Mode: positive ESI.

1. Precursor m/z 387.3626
# Tall
369.352 [C27H45+ loss of H2O] 161.133 [C12H17+] 147.117 [C11H15+] 135.117 [C10H15+] 123.117 [C9H15+] 121.101 [C9H13+] 109.102 [C8H13+] 95.086 [C7H11+] 81.070 [C6H9+] 57.070 [C4H9+]
-> C27H47O+; most likely C27H46O as [M+H]+. No structure assigned. Likely class: Steroids and steroid derivatives. tR 25 s.
Structure candidates for C27H46O [M+H]+, most likely first: Cholestan-3-One, CC(C)CCCC(C)C1CCC2C3CCC4CC(=O)CCC4(C)C3CCC12C: 0.17; CC(C)CCCC(C)C1CCC2C3CCC4CC(O)CCC45CC35CCC12C: 0.05; something else: 0.78

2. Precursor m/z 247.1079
# Tall
136.076 [C8H10NO+ from *NC(=O)Cc1ccccc1] 129.066 [C5H9N2O2+ from *NC1CCC(=O)NC1=O] 91.054 [C7H7+ benzyl/tropylium] 84.045 [C4H6NO+]
# Medium
130.050 102.055 101.071 [C4H9N2O+] 83.061 [C4H7N2+]
# Short
137.079 130.065
-> Level 2: Antineoplaston A10 | C13H14N2O3 | [M+H]+ | O=C1CCC(NC(=O)Cc2ccccc2)C(=O)N1. Belongs to Organic acids and derivatives > Carboxylic acids and derivatives. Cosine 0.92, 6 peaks. tR 26 s.

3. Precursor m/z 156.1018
# Tall
156.102 [precursor] 111.044 [C6H7O2+ loss of C2H7N] 109.101 95.086 [C7H11+ loss of CH3NO2] 95.049 [C6H7O+ loss of C2H7NO] 83.086 [C6H11+ loss of C2H3NO2] 81.070 [C6H9+ loss of C2H5NO2] 69.070 [C5H9+ loss of C3H5NO2] 67.055 [C5H7+ loss of C3H7NO2] 55.055 [C4H7+]
-> Composition C8H14NO2+; not identified further. tR 28 s.

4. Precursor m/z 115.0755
# Tall
69.070 [C5H9+ loss of CH2O2]
# Medium
115.075 [precursor] 97.065 [C6H9O+ loss of H2O] 87.044 [C4H7O2+ loss of C2H4] 73.065 [C4H9O+ loss of C2H2O] 73.029 [C3H5O2+ loss of C3H6] 69.034 [C4H5O+ loss of C2H6O] 59.050 [C3H7O+ loss of C3H4O] 55.055 [C4H7+ loss of C2H4O2] 55.018 [C3H3O+ loss of C3H8O]
-> C6H11O2+; most likely C6H10O2 as [M+H]+. No structure assigned. Likely class: Lactones. tR 29 s.

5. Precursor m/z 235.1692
# Tall
235.169 [precursor] 179.106 [C11H15O2+ loss of C4H8]
# Medium
161.060 119.085 [C9H11+] 100.039 95.086 [C7H11+] 91.054 [C7H7+] 81.070 [C6H9+] 57.070 [C4H9+]
# Short
107.086 [C8H11+]
-> Composition C15H23O2+; not identified further. tR 30 s.

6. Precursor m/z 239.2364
# Tall
221.118 193.122 109.101 [C8H13+] 95.086 [C7H11+] 85.101 [C6H13+] 83.086 [C6H11+] 81.070 [C6H9+] 71.086 [C5H11+] 67.055 [C5H7+] 57.070 [C4H9+]
-> Composition C16H31O+; not identified further. Likely class: Fatty Acyls. tR 30 s.

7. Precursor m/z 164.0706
# Tall
164.071 [precursor]
# Medium
147.044 [C9H7O2+ loss of NH3] 146.060 [C9H8NO+ loss of H2O] 146.024 136.076 [C8H10NO+ loss of CO] 123.044 [C7H7O2+ loss of C2H3N] 119.049 [C8H7O+ loss of CH3NO] 106.037 105.033 [C7H5O+ loss of C2H5NO] 91.054 [C7H7+ loss of C2H3NO2]
-> Composition C9H10NO2+; not identified further. tR 32 s.

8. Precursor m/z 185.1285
# Tall
126.091 [C7H12NO+ loss of C2H5NO]
# Medium
185.129 [precursor] 143.118 [C7H15N2O+ loss of C2H2O] 125.107 [C7H13N2+ loss of C2H4O2] 100.076 [C5H10NO+ loss of C4H7NO] 98.060 [C5H8NO+ loss of C4H9NO]
-> Composition C9H17N2O2+; not identified further. Likely class: Pyrrolidines. tR 35 s.

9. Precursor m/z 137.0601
# Tall
137.060 [precursor] 109.065 [C7H9O+ loss of CO] 91.054 [C7H7+ loss of CH2O2] 81.070 [C6H9+ loss of C2O2]
# Medium
122.036 [C7H6O2+•] 120.044 110.060 108.044 80.050 79.054 [C6H7+ loss of C2H2O2]
-> Composition C8H9O2+; not identified further. Possibly formed in the source. tR 42 s.

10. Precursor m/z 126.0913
# Tall
126.091 [precursor] 98.060 [C5H8NO+ loss of C2H4]
# Medium
99.044 84.960
# Short
109.028 102.970 81.070 [C6H9+ loss of CH3NO] 81.034 [C5H5O+ loss of C2H7N] 71.049 [C4H7O+ loss of C3H5N] 70.065 [C4H8N+ loss of C3H4O]
-> Composition C7H12NO+; not identified further. Possibly formed in the source. tR 44 s.

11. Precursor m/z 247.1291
# Tall
201.123 [C9H17N2O3+ loss of CH2O2] 132.102 [C6H14NO2+] 86.097 [C5H12N+] 70.029 [C3H4NO+]
# Medium
247.129 [precursor] 231.069 155.118 [C8H15N2O+ loss of C2H4O4] 91.054 [C7H7+] 88.039 [C3H6NO2+] 74.024 [C2H4NO2+]
-> C10H19N2O5+; most likely C10H18N2O5 as [M+H]+. No structure assigned. tR 44 s.
Structure candidates for C10H18N2O5 [M+H]+, most likely first: beta-Aspartylleucine, CC(C)CC(NC(=O)CC(N)C(=O)O)C(=O)O: 0.43; Asp-Ile, CCC(C)C(NC(=O)C(N)CC(=O)O)C(=O)O: 0.03; something else: 0.54

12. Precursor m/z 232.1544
# Tall
232.155 [precursor] 85.029 [C4H5O2+]
# Medium
173.081 [C8H13O4+ loss of C3H9N] 60.081 [C3H10N+]
# Short
144.102 [C7H14NO2+ loss of C4H8O2]
-> Lipid CAR 4:0 (C11H22NO4, [M]+), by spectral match. The spectrum gives chain length, not branching or attachment site. Class: acylcarnitine. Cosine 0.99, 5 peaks. tR 45 s.

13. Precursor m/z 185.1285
# Tall
126.091 [C7H12NO+ loss of C2H5NO] 125.107 [C7H13N2+ loss of C2H4O2]
# Medium
185.129 [precursor] 143.118 [C7H15N2O+ loss of C2H2O] 100.076 [C5H10NO+ loss of C4H7NO] 98.060 [C5H8NO+ loss of C4H9NO]
-> Composition C9H17N2O2+; not identified further. Likely class: Pyrrolidines. tR 46 s.

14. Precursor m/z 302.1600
# Tall
302.160 [precursor] 197.081 [C10H13O4+] 113.060 [C6H9O2+] 85.029 [C4H5O2+]
# Medium
243.086 [C11H15O6+ loss of C3H9N] 225.076 [C11H13O5+ loss of C3H11NO] 159.065 [C7H11O4+] 102.091 [C5H12NO+] 71.049 [C4H7O+] 60.081 [C3H10N+]
-> Level 3: CAR 7:2;O2 | C14H23NO6 | [M+H]+. tR 46 s.

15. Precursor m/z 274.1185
# Tall
156.077 [C6H10N3O2+ from *NC(Cc1cnc[nH]1)C(=O)O] 110.071 [C5H8N3+ histidine immonium]
# Medium
274.119 [precursor] 228.113 [C13H14N3O+ loss of CH2O2] 113.060 91.054 [C7H7+ benzyl/tropylium] 85.029
# Short
256.108 [C14H14N3O2+ loss of H2O] 95.060 [C5H7N2+]
-> [M+H]+ of C14H15N3O3; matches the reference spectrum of O=C(Cc1ccccc1)NC(Cc1cnc[nH]1)C(=O)O. No standard was run, so an isomer is possible. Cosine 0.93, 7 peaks. tR 51 s.

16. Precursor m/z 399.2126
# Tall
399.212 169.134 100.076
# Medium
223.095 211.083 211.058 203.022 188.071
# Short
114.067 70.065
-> Unknown. tR 51 s.

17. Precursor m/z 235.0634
# Tall
153.055 [C8H9O3+ loss of CH6O2S] 135.044 [C8H7O2+] 107.049 [C7H7O+] 79.054 [C6H7+]
# Medium
217.053 [C9H13O4S+ loss of H2O] 188.074 125.060 [C7H9O2+] 95.049 [C6H7O+] 85.029 [C4H5O2+] 83.049 [C5H7O+]
-> Best ion formula, uncertain: C9H15O5S+. tR 51 s.

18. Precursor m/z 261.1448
# Tall
132.102 [C6H14NO2+] 86.097 [C5H12N+] 84.045 [C4H6NO+]
# Medium
261.144 [precursor] 244.118 [C11H18NO5+ loss of NH3] 198.113 [C10H16NO3+ loss of CH5NO2] 151.075 133.065 130.050 [C5H8NO3+] 76.076
-> Formula C11H20N2O5, ion [M+H]+. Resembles gamma-Glutamylleucine (CC(C)CC(NC(=O)CCC(N)C(=O)O)C(=O)O) but not peak for peak; possibly an isomer. Class: Organic acids and derivatives / Carboxylic acids and derivatives. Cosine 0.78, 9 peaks. tR 53 s.

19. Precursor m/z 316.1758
# Tall
316.175 [precursor] 155.070 [C8H11O3+] 137.060 [C8H9O2+] 85.029 [C4H5O2+]
# Medium
257.102 [C12H17O6+ loss of C3H9N] 239.091 [C12H15O5+ loss of C3H11NO] 173.081 [C8H13O4+] 127.075 [C7H11O2+] 109.065 [C7H9O+] 60.081 [C3H10N+]
-> CAR 8:2;O2, C15H25NO6, [M+H]+; acylcarnitine by its class-specific fragments. tR 53 s.

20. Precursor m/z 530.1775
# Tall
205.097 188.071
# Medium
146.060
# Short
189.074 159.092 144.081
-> Not annotated. tR 54 s.

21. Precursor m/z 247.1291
# Tall
231.069 201.123 [C9H17N2O3+ loss of CH2O2] 132.102 [C6H14NO2+] 107.049 [C7H7O+] 86.097 [C5H12N+]
# Medium
247.128 [precursor] 171.065 [C8H11O4+ loss of C2H8N2O] 135.044 [C8H7O2+] 88.039 [C3H6NO2+] 70.029 [C3H4NO+]
-> C10H19N2O5+; most likely C10H18N2O5 as [M+H]+. No structure assigned. tR 55 s.
Structure candidates for C10H18N2O5 [M+H]+, most likely first: beta-Aspartylleucine, CC(C)CC(NC(=O)CC(N)C(=O)O)C(=O)O: 0.43; Asp-Ile, CCC(C)C(NC(=O)C(N)CC(=O)O)C(=O)O: 0.03; something else: 0.54

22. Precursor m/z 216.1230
# Tall
170.118 [C9H16NO2+ loss of CH2O2] 152.107 [C9H14NO+ loss of CH2O2 + H2O] 151.075 [C9H11O2+ loss of CH7NO2] 135.080 [C9H11O+ loss of CH7NO3] 99.081 [C6H11O+] 95.086 [C7H11+]
# Medium
216.123 [precursor] 155.070 [C8H11O3+ loss of C2H7NO] 81.034 [C5H5O+] 70.065 [C4H8N+]
-> C10H18NO4+; most likely C10H17NO4 as [M+H]+. No structure assigned. tR 56 s.

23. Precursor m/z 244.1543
# Tall
244.154 [precursor] 185.081 [C9H13O4+ loss of C3H9N] 85.029 [C4H5O2+]
# Medium
140.107 [C8H14NO+] 126.022 91.054 [C7H7+] 84.081 [C5H10N+] 83.049 [C5H7O+] 60.081 [C3H10N+]
# Short
101.060 [C5H9O2+]
-> acylcarnitine; CAR 5:1; C12H21NO4; [M+H]+. Double-bond position and branching are not determined. tR 58 s.

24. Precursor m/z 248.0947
# Tall
231.069 [C10H15O4S+ loss of NH3] 201.123 171.065 [C8H11O4+ loss of C2H7NS] 153.055 [C8H9O3+ loss of C2H9NOS] 135.044 [C8H7O2+] 132.102 107.049 [C7H7O+] 86.097
# Medium
125.060 [C7H9O2+] 83.049 [C5H7O+]
-> Composition C10H18NO4S+; not identified further. tR 59 s.

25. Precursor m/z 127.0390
# Tall
127.039 [precursor] 99.044 [C5H7O2+ loss of CO]
# Medium
109.028 [C6H5O2+ loss of H2O] 81.034 [C5H5O+ loss of CH2O2] 71.049 [C4H7O+ loss of C2O2]
# Short
85.065 85.029 [C4H5O2+ loss of C2H2O] 84.960 81.070 53.039
-> Composition C6H7O3+; not identified further. tR 64 s.

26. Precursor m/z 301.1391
# Tall
172.097 [C8H14NO3+] 154.086 [C8H12NO2+] 147.076 [C5H11N2O3+] 137.060 [C8H9O2+] 130.050 [C5H8NO3+] 129.066 [C5H9N2O2+] 127.075 [C7H11O2+] 109.065 [C7H9O+] 85.029 [C4H5O2+] 84.045 [C4H6NO+]
-> C13H21N2O6+; most likely C13H20N2O6 as [M+H]+. No structure assigned. Likely class: Carboxylic acids and derivatives. tR 64 s.

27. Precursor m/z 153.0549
# Tall
153.055 [precursor] 135.044 [C8H7O2+ loss of H2O] 125.060 [C7H9O2+ loss of CO] 107.086 107.049 [C7H7O+ loss of CH2O2] 93.070 83.049 [C5H7O+ loss of C3H2O2] 79.054 [C6H7+ loss of C2H2O3]
# Medium
135.081 95.049 [C6H7O+ loss of C2H2O2]
-> Composition C8H9O3+; not identified further. tR 70 s.

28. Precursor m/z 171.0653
# Tall
135.044 [C8H7O2+ loss of 2 H2O] 129.055 [C6H9O3+ loss of C2H2O] 125.060 [C7H9O2+ loss of CH2O2] 111.044 [C6H7O2+ loss of C2H4O2] 107.049 [C7H7O+ loss of CH2O2 + H2O] 83.049 [C5H7O+ loss of C3H4O3] 79.054 [C6H7+ loss of C2H4O4]
# Medium
153.055 [C8H9O3+ loss of H2O] 95.049 [C6H7O+ loss of C2H4O3] 69.034 [C4H5O+]
-> Composition C8H11O4+; not identified further. tR 71 s.

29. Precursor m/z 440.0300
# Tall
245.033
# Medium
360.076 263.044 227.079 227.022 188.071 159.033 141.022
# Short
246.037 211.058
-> Unknown. tR 72 s.

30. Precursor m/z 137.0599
# Tall
137.060 [precursor] 109.065 [C7H9O+ loss of CO] 91.054 [C7H7+ loss of CH2O2] 81.070 [C6H9+ loss of C2O2] 79.055 [C6H7+ loss of C2H2O2]
# Medium
120.045 119.049 [C8H7O+ loss of H2O] 93.070 [C7H9+ loss of CO2] 67.055 [C5H7+ loss of C3H2O2] 55.018 [C3H3O+ loss of C5H6O]
-> Composition C8H9O2+; not identified further. tR 73 s.

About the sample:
Organism or sample type: Homo sapiens
Acquired on: Q Exactive
This injection: method: C18 positive ESI, Q Exactive; clinical group: healthy; material: urine; extract: methanol
Data set: Amerindians UrbanizationGradient
